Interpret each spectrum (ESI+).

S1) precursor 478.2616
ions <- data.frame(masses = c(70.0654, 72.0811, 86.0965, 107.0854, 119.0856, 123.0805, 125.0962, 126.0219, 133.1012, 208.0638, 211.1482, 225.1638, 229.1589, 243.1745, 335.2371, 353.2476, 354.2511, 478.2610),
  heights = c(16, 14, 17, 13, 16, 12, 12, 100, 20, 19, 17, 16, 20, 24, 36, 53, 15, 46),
  annotation = c("C4H8N+", "C4H10N+", "C5H12N+", "C8H11+", "C9H11+", "C8H11O+", "C8H13O+", "C2H8NO3S+", NA, "C7H14NO4S+", "C16H19+", "C17H21+", "C16H21O+", "C17H23O+", "C24H31O+", "C24H33O2+", NA, "precursor"))
Call: The ion is C26H40NO5S+. Class: Steroids and steroid derivatives. Possibly formed in the source. It comes off at 2.9 min.

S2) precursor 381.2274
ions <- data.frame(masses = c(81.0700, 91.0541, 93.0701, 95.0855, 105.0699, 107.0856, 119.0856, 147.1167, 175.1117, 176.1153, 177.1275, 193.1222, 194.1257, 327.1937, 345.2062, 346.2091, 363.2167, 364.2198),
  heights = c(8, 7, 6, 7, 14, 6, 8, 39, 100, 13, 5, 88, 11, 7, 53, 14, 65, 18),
  annotation = c("C6H9+", "C7H7+", "C7H9+", "C7H11+", "C8H9+", "C8H11+", "C9H11+", NA, "C12H15O+", NA, "C12H17O+", "C12H17O2+", NA, "C21H27O3+", "C21H29O4+", NA, "C21H31O5+", NA))
Call: The ion is C21H33O6+. It comes off at 3.1 min.

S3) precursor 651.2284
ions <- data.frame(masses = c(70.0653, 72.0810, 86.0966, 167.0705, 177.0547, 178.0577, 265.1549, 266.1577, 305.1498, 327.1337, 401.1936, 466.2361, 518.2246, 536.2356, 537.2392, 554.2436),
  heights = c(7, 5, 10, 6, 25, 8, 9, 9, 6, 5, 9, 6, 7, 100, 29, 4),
  annotation = c("C4H8N+", "C4H10N+", "C5H12N+", "C9H11O3+", NA, NA, NA, NA, NA, NA, NA, "C24H37NO6P+", NA, NA, NA, NA))
Call: C25H40N4O14P+ fits the precursor and fragments; [M+H]+ of C25H39N4O14P. Structure not assigned. It comes off at 3.1 min.

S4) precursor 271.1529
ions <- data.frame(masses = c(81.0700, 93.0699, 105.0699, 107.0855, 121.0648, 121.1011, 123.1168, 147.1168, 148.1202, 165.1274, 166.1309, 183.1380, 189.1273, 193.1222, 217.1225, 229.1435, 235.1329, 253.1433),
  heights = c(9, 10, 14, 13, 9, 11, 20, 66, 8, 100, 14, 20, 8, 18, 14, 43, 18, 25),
  annotation = c("C6H9+", "C7H9+", "C8H9+", "C8H11+", "C8H9O+", NA, "C9H15+", NA, NA, "C11H17O+", NA, "C11H19O2+", "C13H17O+", "C12H17O2+", "C14H17O2+", "C12H21O4+", "C14H19O3+", "C14H21O4+"))
Call: C14H23O5+; most likely C14H22O5 as [M+H]+. No structure assigned. It comes off at 3.1 min.

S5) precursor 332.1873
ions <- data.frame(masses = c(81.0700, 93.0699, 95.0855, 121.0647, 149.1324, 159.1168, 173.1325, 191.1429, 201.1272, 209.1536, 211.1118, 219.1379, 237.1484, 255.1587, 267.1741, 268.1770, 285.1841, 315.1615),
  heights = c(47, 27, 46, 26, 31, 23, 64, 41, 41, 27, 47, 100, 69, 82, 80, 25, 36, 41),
  annotation = c("C6H9+", "C7H9+", "C7H11+", "C8H9O+", "C11H17+", "C12H15+", "C13H17+", "C13H19O+", "C14H17O+", "C13H21O2+", NA, "C14H19O2+", "C14H21O3+", "C14H23O4+", NA, NA, NA, "C16H27O4S+"))
Call: The ion is C16H30NO4S+. It comes off at 3.2 min.

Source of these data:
Sample origin: Mus musculus
MS platform: Q Exactive
Preparation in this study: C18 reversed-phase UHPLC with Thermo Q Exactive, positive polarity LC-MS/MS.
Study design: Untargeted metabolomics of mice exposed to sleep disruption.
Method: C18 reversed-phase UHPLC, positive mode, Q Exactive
Treatment: sleep disruption (group not specified)
Strain: C57BL/6N
Dataset: ONR MouseStudy
Keywords: Sleep disruption
